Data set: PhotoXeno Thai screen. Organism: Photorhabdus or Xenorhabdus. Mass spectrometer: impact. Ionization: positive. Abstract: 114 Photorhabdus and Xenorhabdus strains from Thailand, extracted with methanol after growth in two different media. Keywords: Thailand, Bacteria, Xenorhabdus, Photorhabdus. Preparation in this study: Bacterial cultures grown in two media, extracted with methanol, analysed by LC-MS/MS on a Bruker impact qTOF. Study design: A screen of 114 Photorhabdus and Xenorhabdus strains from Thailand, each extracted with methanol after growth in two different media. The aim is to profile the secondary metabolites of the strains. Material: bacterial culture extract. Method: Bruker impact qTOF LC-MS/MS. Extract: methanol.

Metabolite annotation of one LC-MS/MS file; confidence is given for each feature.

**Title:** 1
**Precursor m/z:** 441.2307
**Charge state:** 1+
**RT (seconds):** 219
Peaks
116.0698   23 C5H10NO2+
141.1015   3
155.1181   4
169.1340   6 C9H17N2O+
182.0920   3
183.1130   3
197.1287   4
200.1395   11
201.1236   6 C9H17N2O3+
211.1081   2
213.1231   100 C10H17N2O3+
214.1265   13
227.1021   4
228.1342   7 C10H18N3O3+
326.1712   3
$$$$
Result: Ion C20H33N4O7+, likely [M+H]+ of C20H32N4O7; structure open. Confidence 0.99.

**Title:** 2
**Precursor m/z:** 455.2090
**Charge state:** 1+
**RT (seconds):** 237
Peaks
102.0538   89 C4H8NO2+
103.0575   4
110.0705   3
116.0698   11 C5H10NO2+
118.0855   26 C5H12NO2+
128.1061   7 C7H14NO+
129.1021   5
132.1011   3
181.0971   100 C9H13N2O2+
182.0995   7
183.1126   56 C9H15N2O2+
184.1159   5
191.0818   5 C10H11N2O2+
199.1071   4
201.1235   5 C9H17N2O3+
209.0921   67 C10H13N2O3+
210.0944   6
211.1082   5
213.1228   4 C10H17N2O3+
227.1041   3
229.1182   84 C10H17N2O4+
230.1214   7
231.0981   5
247.1292   10
310.1399   6
338.1351   22
339.1384   3
409.2088   4 C19H29N4O6+
$$$$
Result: Composition C20H31N4O8+; not identified further. Confidence 0.93.

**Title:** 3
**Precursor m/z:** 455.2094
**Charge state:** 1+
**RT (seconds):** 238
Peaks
102.0538   95 C4H8NO2+
103.0572   3
110.0704   3
116.0699   10 C5H10NO2+
118.0855   25 C5H12NO2+
128.1066   5 C7H14NO+
129.1013   6
155.1177   3
181.0972   100 C9H13N2O2+
182.1002   10
183.1126   61 C9H15N2O2+
184.1165   5
191.0810   5 C10H11N2O2+
199.1077   5 C9H15N2O3+
201.1223   4 C9H17N2O3+
209.0921   71 C10H13N2O3+
210.0945   8
211.1065   5 C10H15N2O3+
213.1226   4 C10H17N2O3+
227.1026   3
229.1182   94
230.1215   8
231.0974   5
247.1294   11
310.1394   4
338.1340   22 C15H20N3O6+
339.1392   3
409.2075   5 C19H29N4O6+
$$$$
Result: Composition C20H31N4O8+; not identified further. Confidence 0.93.

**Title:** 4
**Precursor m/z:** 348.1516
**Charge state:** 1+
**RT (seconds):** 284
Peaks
114.0910   2
116.0699   27
117.0721   2
118.0643   9 C8H8N+
130.0647   16 C9H8N+
130.0845   2
132.0802   8 C9H10N+
142.0643   2 C10H8N+
142.1221   2
143.0727   2
144.0795   11 C10H10N+
146.0594   39 C9H8NO+
147.0620   5
159.0921   20 C10H11N2+
170.0596   4 C11H8NO+
183.0914   3
184.0764   7
185.0921   4
188.0704   100 C11H10NO2+
189.0732   11
202.0525   2
205.0967   8 C11H13N2O2+
229.0968   3 C13H13N2O2+
229.1339   2
274.1538   3
$$$$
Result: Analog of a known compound (CCC(=O)NC(Cc1c[nH]c2ccccc12)C(=O)O); mass difference +87.0320, +C3H5NO2. Formula C17H21N3O5, [M+H]+. Treat the relationship as a lead only.

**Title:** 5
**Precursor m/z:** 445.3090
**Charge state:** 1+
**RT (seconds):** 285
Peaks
99.0904   51 C5H11N2+
100.0747   20 C5H10NO+
116.0697   81 C5H10NO2+
117.0733   5
128.1060   25 C7H14NO+
141.1120   14 C6H13N4+
142.0966   18 C6H12N3O+
149.0727   5
187.1077   89 C8H15N2O3+
188.1108   11
195.1492   12 C11H19N2O+
201.1246   6
212.1749   11 C11H22N3O+
213.1224   5 C10H17N2O3+
215.1024   57
216.1060   6
229.1550   23
237.1708   11
255.1792   6 C12H23N4O2+
269.1853   7
328.1857   9 C15H26N3O5+
367.2694   16 C19H35N4O3+
368.2711   6
409.2916   54 C20H37N6O3+
410.2945   9
427.3029   100 C20H39N6O4+
428.3046   21
445.3125   23 C20H41N6O5+ precursor
$$$$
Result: Composition C20H41N6O5+; not identified further. This ion alone may not settle the call. Confidence 0.92.

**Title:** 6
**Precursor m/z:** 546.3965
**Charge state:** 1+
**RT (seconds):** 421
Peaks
114.0912   3
116.0703   3
129.1018   8
142.0866   3
185.1651   37 C10H21N2O+
186.1669   5
196.1343   3
213.1234   2
213.1596   65 C11H21N2O2+
214.1625   8
235.1805   12 C14H23N2O+
295.2025   4
312.2279   60
313.2322   8
326.2430   2
425.3117   100
426.3146   24
427.3151   4
$$$$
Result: Ion C30H52N5O4+, likely [M+H]+ of C30H51N5O4; structure open. Class: Carboxylic acids and derivatives. Confidence 0.99.
Possible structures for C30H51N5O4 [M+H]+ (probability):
  Rhabdopeptide K, CNC(C(=O)NC(C(=O)NC(C(=O)N(C)C(C(=O)NCCc1ccccc1)C(C)C)C(C)C)C(C)C)C(C)C 30%
  CC(C)C(N)C(=O)N(C)C(C(=O)NC(C(=O)N(C)C(C(=O)NCCc1ccccc1)C(C)C)C(C)C)C(C)C (in silico) 4%
  none of these 66%

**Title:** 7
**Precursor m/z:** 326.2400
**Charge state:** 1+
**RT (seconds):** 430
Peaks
95.0838   12 C7H11+
100.0745   44 C5H10NO+
105.0680   8 C8H9+
109.1003   10 C8H13+
112.0745   11 C6H10NO+
114.0903   19 C6H12NO+
115.0855   10 C5H11N2O+
116.0702   51 C5H10NO2+
129.1014   100
130.0642   18 C9H8N+
130.0827   7
130.1061   9
139.0845   11 C7H11N2O+
144.0428   12 C9H6NO+
147.1148   7 C11H15+
153.8913   7
178.1066   7
185.1651   50 C10H21N2O+
191.1151   10
193.1374   7
195.1493   14 C11H19N2O+
197.0586   9
205.1335   12
213.1594   27 C11H21N2O2+
245.1408   7
257.1958   13
283.0589   12
326.2438   7 C17H32N3O3+ precursor
$$$$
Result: Composition C17H32N3O3+; not identified further. Possibly formed in the source. Confidence 0.90.

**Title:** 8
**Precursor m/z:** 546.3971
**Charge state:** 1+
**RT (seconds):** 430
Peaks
114.0904   3
142.0857   4 C7H12NO2+
171.1490   23 C9H19N2O+
172.1523   2
196.1331   7 C11H18NO2+
199.1439   18 C10H19N2O2+
312.2278   100
313.2311   16
425.3118   22
426.3150   5
$$$$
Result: Ion C30H52N5O4+, likely [M+H]+ of C30H51N5O4; structure open. Class: Carboxylic acids and derivatives. Confidence 0.97.
Possible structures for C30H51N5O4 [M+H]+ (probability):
  Rhabdopeptide K, CNC(C(=O)NC(C(=O)NC(C(=O)N(C)C(C(=O)NCCc1ccccc1)C(C)C)C(C)C)C(C)C)C(C)C 24%
  CC(C)C(N)C(=O)NC(C(=O)N(C)C(C(=O)N(C)C(C(=O)NCCc1ccccc1)C(C)C)C(C)C)C(C)C (in silico) 9%
  none of these 67%
